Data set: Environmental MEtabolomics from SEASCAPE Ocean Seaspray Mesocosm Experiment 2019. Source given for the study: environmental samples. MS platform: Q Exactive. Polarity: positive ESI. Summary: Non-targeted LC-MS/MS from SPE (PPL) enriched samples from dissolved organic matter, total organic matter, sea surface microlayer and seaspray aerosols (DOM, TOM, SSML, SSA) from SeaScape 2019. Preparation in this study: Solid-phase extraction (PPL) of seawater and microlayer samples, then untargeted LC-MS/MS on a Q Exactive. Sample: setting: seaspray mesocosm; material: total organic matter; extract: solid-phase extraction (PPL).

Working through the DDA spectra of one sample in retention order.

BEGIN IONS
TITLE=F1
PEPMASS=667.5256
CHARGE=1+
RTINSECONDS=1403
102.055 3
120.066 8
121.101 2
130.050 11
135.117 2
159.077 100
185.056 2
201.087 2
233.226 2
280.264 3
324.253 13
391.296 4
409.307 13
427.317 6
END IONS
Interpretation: Likely formula C38H70N2O7 ([M+H]+, ion C38H71N2O7+). Class: Carboxylic acids and derivatives.
Assigned peaks: 120.066: C4H10NO3+ | 130.050: C5H8NO3+ | 159.077: C6H11N2O3+ | 324.253: C19H34NO3+ | 409.307: C23H41N2O4+ | 427.317: C23H43N2O5+
Candidates for C38H70N2O7 [M+H]+, with the chance of each: COC(=O)C(CO)NC(=O)CNC(=O)CC(CCCCCCCCCCCC(C)C)OC(=O)CCC=CCCCCCCCC(C)C (0.30) | CC(C)CCCCCCCC=CCCC(=O)OC(CCCCCCCCCCCC(C)C)CC(=O)NCC(=O)NC(C(=O)O)C(C)O (in silico) (0.04) | other (0.66)

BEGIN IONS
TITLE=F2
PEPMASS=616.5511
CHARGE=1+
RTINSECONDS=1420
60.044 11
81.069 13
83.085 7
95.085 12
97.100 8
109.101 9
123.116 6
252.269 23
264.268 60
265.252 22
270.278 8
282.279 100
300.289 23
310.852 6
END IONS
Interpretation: Composition C36H74NO6+; not identified further.
Assigned peaks: 60.044: C2H6NO+ | 81.069: C6H9+ | 83.085: C6H11+ | 95.085: C7H11+ | 97.100: C7H13+ | 109.101: C8H13+ | 123.116: C9H15+ | 252.269: C17H34N+ | 264.268: C18H34N+ | 265.252: C18H33O+ | 282.279: C18H36NO+ | 300.289: C18H38NO2+

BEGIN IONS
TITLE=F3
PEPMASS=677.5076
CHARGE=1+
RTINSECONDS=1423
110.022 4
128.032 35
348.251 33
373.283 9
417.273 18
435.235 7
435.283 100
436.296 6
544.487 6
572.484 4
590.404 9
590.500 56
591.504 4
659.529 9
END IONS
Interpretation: Likely formula C37H70N2O7 ([M+Na]+, ion C37H70N2NaO7+). Class: Carboxylic acids and derivatives.
Assigned peaks: 110.022: C3H5NNaO2+ | 128.032: C3H7NNaO3+ | 348.251: C19H35NNaO3+ | 373.283: C21H38N2NaO2+ | 417.273: C22H38N2NaO4+ | 435.235: C22H36NaO7+ | 435.283: C22H40N2NaO5+ | 590.404: C32H57NNaO7+ loss of C5H13N | 590.500: C33H68NO7+ loss of C4H2NNa
Candidates for C37H70N2O7 [M+Na]+, with the chance of each: CC(C)CCCCCCCCCCCC(=O)OC(CCCCCCCCCCCC(C)C)CC(=O)NCC(=O)NC(CO)C(=O)O (0.49) | NAGlySer 15:0/17:0, CCCCCCCCCCCCCCC(=O)OC(CCCCCCCC)CCCCCCCC(=O)NCC(=O)NC(CO)C(=O)O (0.06) | CCCC(C)CCCCCCCCCC(CC(=O)NCC(=O)NC(CO)C(=O)O)OC(=O)CCCCCCCCCCCC(C)C (0.05) | other (0.40)

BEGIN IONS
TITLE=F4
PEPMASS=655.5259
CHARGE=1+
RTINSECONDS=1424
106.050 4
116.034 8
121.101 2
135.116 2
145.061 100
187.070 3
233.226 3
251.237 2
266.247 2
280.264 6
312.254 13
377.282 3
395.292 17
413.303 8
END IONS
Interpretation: Likely formula C37H70N2O7 ([M+H]+, ion C37H71N2O7+). Class: Carboxylic acids and derivatives.
Assigned peaks: 116.034: C4H6NO3+ | 145.061: C5H9N2O3+ | 280.264: C18H34NO+ | 312.254: C18H34NO3+ | 395.292: C22H39N2O4+
Candidates for C37H70N2O7 [M+H]+, with the chance of each: CC(C)CCCCCCCCCCCC(=O)OC(CCCCCCCCCCCC(C)C)CC(=O)NCC(=O)NC(CO)C(=O)O (0.49) | NAGlySer 15:0/17:0, CCCCCCCCCCCCCCC(=O)OC(CCCCCCCC)CCCCCCCC(=O)NCC(=O)NC(CO)C(=O)O (0.08) | other (0.43)

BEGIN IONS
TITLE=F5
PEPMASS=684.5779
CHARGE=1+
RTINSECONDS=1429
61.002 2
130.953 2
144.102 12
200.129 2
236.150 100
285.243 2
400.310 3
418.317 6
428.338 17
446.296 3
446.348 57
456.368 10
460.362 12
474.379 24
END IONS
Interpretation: Lipid: DGTS 30:0 (C40H77NO7, [M+H]+). Only the total of carbons and double bonds is known.
Assigned peaks: 144.102: C7H14NO2+ | 236.150: C10H22NO5+ | 418.317: C22H44NO6+ | 428.338: C24H46NO5+ | 446.348: C24H48NO6+ | 456.368: C26H50NO5+ | 460.362: C25H50NO6+ | 474.379: C26H52NO6+

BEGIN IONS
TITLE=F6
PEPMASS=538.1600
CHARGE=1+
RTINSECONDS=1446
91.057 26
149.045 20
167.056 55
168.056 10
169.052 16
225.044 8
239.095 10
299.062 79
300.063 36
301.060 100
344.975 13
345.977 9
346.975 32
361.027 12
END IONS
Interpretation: Unassigned.

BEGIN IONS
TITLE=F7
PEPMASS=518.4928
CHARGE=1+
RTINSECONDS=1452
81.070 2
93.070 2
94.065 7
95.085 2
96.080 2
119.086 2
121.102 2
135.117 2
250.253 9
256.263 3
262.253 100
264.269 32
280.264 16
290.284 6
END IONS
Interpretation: [M+H-H2O]+ of Cer 34:2;O2, C34H65NO3 (rule-based lipid annotation).
Assigned peaks: 94.065: C6H8N+ | 250.253: C17H32N+ | 262.253: C18H32N+ | 264.269: C18H34N+ | 280.264: C18H34NO+ | 290.284: C20H36N+

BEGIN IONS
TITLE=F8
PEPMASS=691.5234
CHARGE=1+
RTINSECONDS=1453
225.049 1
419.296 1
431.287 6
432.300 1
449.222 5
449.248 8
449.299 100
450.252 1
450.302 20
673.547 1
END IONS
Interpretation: Likely formula C38H72N2O7 ([M+Na]+, ion C38H72N2NaO7+).
Assigned peaks: 431.287: C23H40N2NaO4+ | 449.299: C23H42N2NaO5+
Candidates for C38H72N2O7 [M+Na]+, with the chance of each: CC(C)CCCCCCCCCCCC(=O)OC(CCCCCCCCCCCC(C)C)CC(=O)NCCC(=O)NC(CO)C(=O)O (0.10) | COC(=O)C(CO)NC(=O)CNC(=O)CC(CCCCCCCCCCCC(C)C)OC(=O)CCCCCCCCCCCC(C)C (in silico) (0.10) | CC(C)CCCCCCCCCCCC(=O)OC(CCCCCCCCCCCC(C)C)CC(=O)NCC(=O)NC(C(=O)O)C(C)O (0.04) | CC(C)CCCCCCCCCCCCC(CC(=O)NCC(=O)NC(CO)C(=O)O)OC(=O)CCCCCCCCCCCC(C)C (in silico) (0.03) | other (0.73)

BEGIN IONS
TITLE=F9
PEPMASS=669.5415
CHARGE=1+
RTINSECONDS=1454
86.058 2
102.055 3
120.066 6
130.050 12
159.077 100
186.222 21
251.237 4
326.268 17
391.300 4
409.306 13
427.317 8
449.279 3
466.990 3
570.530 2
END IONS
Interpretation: Likely formula C38H72N2O7 ([M+H]+, ion C38H73N2O7+). Class: Carboxylic acids and derivatives.
Assigned peaks: 120.066: C4H10NO3+ | 130.050: C5H8NO3+ | 159.077: C6H11N2O3+ | 186.222: C12H28N+ | 326.268: C19H36NO3+ | 409.306: C23H41N2O4+ | 427.317: C23H43N2O5+
Candidates for C38H72N2O7 [M+H]+, with the chance of each: CC(C)CCCCCCCCCCCC(=O)OC(CCCCCCCCCCCC(C)C)CC(=O)NCC(=O)NC(C(=O)O)C(C)O (0.30) | other (0.70)

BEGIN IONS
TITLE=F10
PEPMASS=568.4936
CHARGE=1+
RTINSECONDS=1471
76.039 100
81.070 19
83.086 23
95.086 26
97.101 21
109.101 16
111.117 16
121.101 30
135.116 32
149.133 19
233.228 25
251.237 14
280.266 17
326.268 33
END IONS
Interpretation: Likely formula C34H65NO5 ([M+H]+, ion C34H66NO5+).
Assigned peaks: 76.039: C2H6NO2+ | 81.070: C6H9+ | 83.086: C6H11+ | 95.086: C7H11+ | 97.101: C7H13+ | 109.101: C8H13+ | 111.117: C8H15+ | 121.101: C9H13+ | 135.116: C10H15+ | 149.133: C11H17+ | 251.237: C17H31O+
Candidates for C34H65NO5 [M+H]+, with the chance of each: CC(C)CCCCCCCCCCCC(=O)OC(CCCCCCCCCCCC(C)C)CC(=O)NCC(=O)O (0.48) | other (0.52)
